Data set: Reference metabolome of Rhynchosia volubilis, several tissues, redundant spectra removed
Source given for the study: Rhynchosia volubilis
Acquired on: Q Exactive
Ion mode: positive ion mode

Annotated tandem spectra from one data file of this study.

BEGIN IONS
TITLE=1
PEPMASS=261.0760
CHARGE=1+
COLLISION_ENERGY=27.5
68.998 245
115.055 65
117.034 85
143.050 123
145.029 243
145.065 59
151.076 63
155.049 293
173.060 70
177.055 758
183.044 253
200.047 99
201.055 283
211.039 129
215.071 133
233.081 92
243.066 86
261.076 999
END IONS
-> Likely formula C14H12O5 ([M+H]+, ion C14H13O5+). Class: Phenols.
Fragment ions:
68.998 C3HO2+
115.055 C9H7+
117.034 C8H5O+
143.050 C10H7O+
145.029 C9H5O2+
145.065 C10H9O+
155.049 C11H7O+
173.060 C11H9O2+
177.055 C10H9O3+
183.044 C12H7O2+
200.047 C12H8O3+•
201.055 C12H9O3+
211.039 C13H7O3+
215.071 C13H11O3+
233.081 C13H13O4+
243.066 C14H11O4+
261.076 precursor
Structure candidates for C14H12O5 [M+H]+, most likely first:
COc1cc(C=Cc2cc(O)cc(=O)o2)ccc1O (in silico) (0.19)
COc1cc(C=Cc2occc(=O)c2O)ccc1O (0.04)
none of these (0.77)

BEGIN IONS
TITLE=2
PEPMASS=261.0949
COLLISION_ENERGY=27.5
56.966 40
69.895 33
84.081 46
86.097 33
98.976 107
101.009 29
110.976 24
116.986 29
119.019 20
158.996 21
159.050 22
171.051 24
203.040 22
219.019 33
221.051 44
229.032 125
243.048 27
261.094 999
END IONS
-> Unassigned.

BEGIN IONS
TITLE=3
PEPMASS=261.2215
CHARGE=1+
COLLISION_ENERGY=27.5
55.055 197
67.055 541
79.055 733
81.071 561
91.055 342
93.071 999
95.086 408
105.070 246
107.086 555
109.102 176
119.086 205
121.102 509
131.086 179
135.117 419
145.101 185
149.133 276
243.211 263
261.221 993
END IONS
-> Composition C18H29O+; not identified further.
Fragment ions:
55.055 C4H7+
67.055 C5H7+
79.055 C6H7+
81.071 C6H9+
91.055 C7H7+
93.071 C7H9+
95.086 C7H11+
105.070 C8H9+
107.086 C8H11+
109.102 C8H13+
119.086 C9H11+
121.102 C9H13+
131.086 C10H11+
135.117 C10H15+
145.101 C11H13+
149.133 C11H17+
243.211 C18H27+
261.221 precursor

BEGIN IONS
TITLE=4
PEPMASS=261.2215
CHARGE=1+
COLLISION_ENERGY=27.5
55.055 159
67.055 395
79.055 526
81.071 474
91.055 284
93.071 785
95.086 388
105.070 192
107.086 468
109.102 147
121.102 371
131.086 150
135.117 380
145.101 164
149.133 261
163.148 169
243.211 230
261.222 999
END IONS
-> Composition C18H29O+; not identified further.
Fragment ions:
55.055 C4H7+
67.055 C5H7+
79.055 C6H7+
81.071 C6H9+
91.055 C7H7+
93.071 C7H9+
95.086 C7H11+
105.070 C8H9+
107.086 C8H11+
109.102 C8H13+
121.102 C9H13+
131.086 C10H11+
135.117 C10H15+
145.101 C11H13+
149.133 C11H17+
163.148 C12H19+
243.211 C18H27+
261.222 precursor

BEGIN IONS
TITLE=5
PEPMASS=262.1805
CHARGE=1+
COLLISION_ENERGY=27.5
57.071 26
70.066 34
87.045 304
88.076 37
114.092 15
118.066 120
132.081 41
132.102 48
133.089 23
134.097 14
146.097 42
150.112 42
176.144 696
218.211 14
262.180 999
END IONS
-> Composition C16H24NO2+; not identified further.
Fragment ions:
70.066 C4H8N+
87.045 C4H7O2+
88.076 C4H10NO+
118.066 C8H8N+
132.081 C9H10N+
132.102 C6H14NO2+
146.097 C10H12N+
176.144 C12H18N+
262.180 precursor

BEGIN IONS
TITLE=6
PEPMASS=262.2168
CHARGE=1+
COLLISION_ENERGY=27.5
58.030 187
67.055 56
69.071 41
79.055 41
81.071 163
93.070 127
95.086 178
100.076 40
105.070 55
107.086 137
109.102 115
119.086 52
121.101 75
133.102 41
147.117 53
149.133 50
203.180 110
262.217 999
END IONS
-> Composition C17H28NO+; not identified further.
Fragment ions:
58.030 C2H4NO+
67.055 C5H7+
69.071 C5H9+
79.055 C6H7+
81.071 C6H9+
93.070 C7H9+
95.086 C7H11+
100.076 C5H10NO+
105.070 C8H9+
107.086 C8H11+
109.102 C8H13+
119.086 C9H11+
121.101 C9H13+
133.102 C10H13+
147.117 C11H15+
149.133 C11H17+
203.180 C15H23+
262.217 precursor

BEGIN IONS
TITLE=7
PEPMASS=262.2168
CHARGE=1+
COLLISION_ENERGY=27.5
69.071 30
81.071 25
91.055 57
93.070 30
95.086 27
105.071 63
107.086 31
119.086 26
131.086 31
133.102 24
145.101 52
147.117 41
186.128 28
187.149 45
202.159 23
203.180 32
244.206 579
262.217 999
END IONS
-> Composition C17H28NO+; not identified further.
Fragment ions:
69.071 C5H9+
81.071 C6H9+
91.055 C7H7+
93.070 C7H9+
95.086 C7H11+
105.071 C8H9+
107.086 C8H11+
119.086 C9H11+
131.086 C10H11+
133.102 C10H13+
145.101 C11H13+
147.117 C11H15+
187.149 C14H19+
203.180 C15H23+
244.206 C17H26N+
262.217 precursor

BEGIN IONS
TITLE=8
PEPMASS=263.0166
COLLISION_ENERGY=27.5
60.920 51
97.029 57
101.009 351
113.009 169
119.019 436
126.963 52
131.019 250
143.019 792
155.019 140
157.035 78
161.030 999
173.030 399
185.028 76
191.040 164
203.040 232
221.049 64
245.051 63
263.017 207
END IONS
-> Not annotated.

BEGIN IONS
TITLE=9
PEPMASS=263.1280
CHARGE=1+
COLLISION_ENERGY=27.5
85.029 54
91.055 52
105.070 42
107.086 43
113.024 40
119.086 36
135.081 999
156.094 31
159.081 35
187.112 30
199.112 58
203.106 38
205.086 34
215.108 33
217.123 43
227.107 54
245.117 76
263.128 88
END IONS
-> Composition C15H19O4+; not identified further.
Fragment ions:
85.029 C4H5O2+
91.055 C7H7+
105.070 C8H9+
107.086 C8H11+
113.024 C5H5O3+
135.081 C9H11O+
199.112 C14H15O+
217.123 C14H17O2+
227.107 C15H15O2+
245.117 C15H17O3+
263.128 precursor

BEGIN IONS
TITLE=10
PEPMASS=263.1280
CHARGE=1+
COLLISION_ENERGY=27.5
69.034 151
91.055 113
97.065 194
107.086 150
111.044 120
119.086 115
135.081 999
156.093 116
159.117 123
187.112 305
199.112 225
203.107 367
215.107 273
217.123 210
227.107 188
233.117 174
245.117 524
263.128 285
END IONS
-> Level 3: related to the [M+H]+ ion of Rupestonic acid, C=C(C(=O)O)C1CCC(C)C2CC(=O)C(C)=C2C1, with +O -H2 (+13.9793 Da). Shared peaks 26, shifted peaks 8. Ion C15H19O4+, neutral C15H18O4. Treat the relationship as a lead only.
Fragment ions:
69.034 C4H5O+
91.055 C7H7+
97.065 C6H9O+
107.086 C8H11+
111.044 C6H7O2+
119.086 C9H11+
135.081 C9H11O+
159.117 C12H15+
187.112 C13H15O+
199.112 C14H15O+
203.107 C13H15O2+
217.123 C14H17O2+
227.107 C15H15O2+
245.117 C15H17O3+
263.128 precursor

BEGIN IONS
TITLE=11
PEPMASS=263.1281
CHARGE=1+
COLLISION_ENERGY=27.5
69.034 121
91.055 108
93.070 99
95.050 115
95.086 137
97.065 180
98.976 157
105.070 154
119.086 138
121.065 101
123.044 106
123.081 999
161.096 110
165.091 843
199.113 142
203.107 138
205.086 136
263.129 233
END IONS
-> Composition C15H19O4+; not identified further.
Fragment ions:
69.034 C4H5O+
91.055 C7H7+
93.070 C7H9+
95.050 C6H7O+
95.086 C7H11+
97.065 C6H9O+
105.070 C8H9+
119.086 C9H11+
121.065 C8H9O+
123.044 C7H7O2+
123.081 C8H11O+
161.096 C11H13O+
165.091 C10H13O2+
199.113 C14H15O+
203.107 C13H15O2+
205.086 C12H13O3+
263.129 precursor

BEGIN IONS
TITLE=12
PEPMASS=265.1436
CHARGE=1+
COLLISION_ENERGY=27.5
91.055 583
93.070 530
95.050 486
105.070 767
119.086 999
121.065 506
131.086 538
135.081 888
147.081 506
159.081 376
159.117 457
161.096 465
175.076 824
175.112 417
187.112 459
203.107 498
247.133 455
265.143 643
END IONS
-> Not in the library, but it fragments like Glechomafuran (Cc1coc2c1CC1OC1(C)CCC1OC1(C)C2) offset by +15.9949 = +O. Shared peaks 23, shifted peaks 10. So [M+H]+ of C15H20O4. The link is tentative.
Fragment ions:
91.055 C7H7+
93.070 C7H9+
95.050 C6H7O+
105.070 C8H9+
119.086 C9H11+
121.065 C8H9O+
131.086 C10H11+
135.081 C9H11O+
147.081 C10H11O+
159.081 C11H11O+
159.117 C12H15+
161.096 C11H13O+
175.076 C11H11O2+
175.112 C12H15O+
187.112 C13H15O+
247.133 C15H19O3+
265.143 precursor

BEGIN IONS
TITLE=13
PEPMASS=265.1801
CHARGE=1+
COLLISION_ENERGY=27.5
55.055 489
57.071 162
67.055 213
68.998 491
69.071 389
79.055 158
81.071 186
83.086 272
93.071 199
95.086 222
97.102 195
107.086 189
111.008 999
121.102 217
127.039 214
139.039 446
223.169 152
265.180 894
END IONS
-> Composition C16H25O3+; not identified further.
Fragment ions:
55.055 C4H7+
57.071 C4H9+
67.055 C5H7+
68.998 C3HO2+
69.071 C5H9+
79.055 C6H7+
81.071 C6H9+
83.086 C6H11+
93.071 C7H9+
95.086 C7H11+
97.102 C7H13+
107.086 C8H11+
111.008 C5H3O3+
121.102 C9H13+
127.039 C6H7O3+
139.039 C7H7O3+
223.169 C14H23O2+
265.180 precursor
Structure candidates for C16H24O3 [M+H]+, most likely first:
4-hydroxy-6-undec-10-enylpyran-2-one, C=CCCCCCCCCCc1cc(O)cc(=O)o1 (0.15)
none of these (0.85)

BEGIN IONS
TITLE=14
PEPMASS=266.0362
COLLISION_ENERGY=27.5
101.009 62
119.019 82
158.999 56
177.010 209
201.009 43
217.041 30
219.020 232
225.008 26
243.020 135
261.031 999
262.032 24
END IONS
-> No annotation.

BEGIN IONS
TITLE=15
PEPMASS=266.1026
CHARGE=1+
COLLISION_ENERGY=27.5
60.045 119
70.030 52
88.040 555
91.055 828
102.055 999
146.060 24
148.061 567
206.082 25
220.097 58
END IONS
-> Likely formula C13H15NO5 ([M+H]+, ion C13H16NO5+).
Fragment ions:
60.045 C2H6NO+
70.030 C3H4NO+
88.040 C3H6NO2+
91.055 C7H7+
102.055 C4H8NO2+
148.061 C5H10NO4+
220.097 C12H14NO3+

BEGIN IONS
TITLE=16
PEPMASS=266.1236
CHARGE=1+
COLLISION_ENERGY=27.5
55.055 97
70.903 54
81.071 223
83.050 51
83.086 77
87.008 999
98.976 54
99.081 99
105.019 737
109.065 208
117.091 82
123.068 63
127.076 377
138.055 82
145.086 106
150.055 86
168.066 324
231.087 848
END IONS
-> Composition C10H20NO7+; not identified further.
Fragment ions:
55.055 C4H7+
81.071 C6H9+
83.050 C5H7O+
83.086 C6H11+
87.008 C3H3O3+
99.081 C6H11O+
105.019 C3H5O4+
109.065 C7H9O+
117.091 C6H13O2+
127.076 C7H11O2+
145.086 C7H13O3+
150.055 C8H8NO2+
168.066 C8H10NO3+
231.087 C10H15O6+

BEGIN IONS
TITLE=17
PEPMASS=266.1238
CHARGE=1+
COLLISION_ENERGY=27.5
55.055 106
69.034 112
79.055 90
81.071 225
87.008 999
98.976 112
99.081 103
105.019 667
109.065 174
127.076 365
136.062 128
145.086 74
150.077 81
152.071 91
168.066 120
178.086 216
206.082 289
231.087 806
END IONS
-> Likely formula C10H16O7 ([M+NH4]+, ion C10H20NO7+).
Fragment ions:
55.055 C4H7+
69.034 C4H5O+
79.055 C6H7+
81.071 C6H9+
87.008 C3H3O3+
99.081 C6H11O+
105.019 C3H5O4+
109.065 C7H9O+
127.076 C7H11O2+
145.086 C7H13O3+
152.071 C8H10NO2+
168.066 C8H10NO3+
231.087 C10H15O6+

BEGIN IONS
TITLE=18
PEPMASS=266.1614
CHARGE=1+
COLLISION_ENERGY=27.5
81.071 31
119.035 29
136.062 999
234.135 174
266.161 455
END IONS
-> Likely formula C12H19N5O2 ([M+H]+, ion C12H20N5O2+).
Fragment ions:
136.062 C5H6N5+
234.135 C11H16N5O+
266.161 precursor

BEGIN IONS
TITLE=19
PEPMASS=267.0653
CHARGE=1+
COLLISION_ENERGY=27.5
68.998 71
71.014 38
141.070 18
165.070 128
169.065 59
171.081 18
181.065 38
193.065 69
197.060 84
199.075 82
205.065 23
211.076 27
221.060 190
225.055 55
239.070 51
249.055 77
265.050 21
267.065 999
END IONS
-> Composition C16H11O4+; not identified further.
Fragment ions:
68.998 C3HO2+
71.014 C3H3O2+
165.070 C13H9+
169.065 C12H9O+
181.065 C13H9O+
193.065 C14H9O+
197.060 C13H9O2+
205.065 C15H9O+
211.076 C14H11O2+
221.060 C15H9O2+
225.055 C14H9O3+
239.070 C15H11O3+
249.055 C16H9O3+
267.065 precursor

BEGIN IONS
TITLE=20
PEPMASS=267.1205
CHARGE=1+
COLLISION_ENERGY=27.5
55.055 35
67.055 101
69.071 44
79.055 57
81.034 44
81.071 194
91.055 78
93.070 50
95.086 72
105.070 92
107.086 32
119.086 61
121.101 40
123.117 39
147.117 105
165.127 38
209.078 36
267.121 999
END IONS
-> Likely formula C12H20O5 ([M+Na]+, ion C12H20NaO5+).
Fragment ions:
55.055 C4H7+
67.055 C5H7+
69.071 C5H9+
79.055 C6H7+
81.034 C5H5O+
81.071 C6H9+
91.055 C7H7+
93.070 C7H9+
95.086 C7H11+
105.070 C8H9+
107.086 C8H11+
119.086 C9H11+
121.101 C9H13+
123.117 C9H15+
147.117 C11H15+
165.127 C11H17O+
209.078 C9H14NaO4+
267.121 precursor
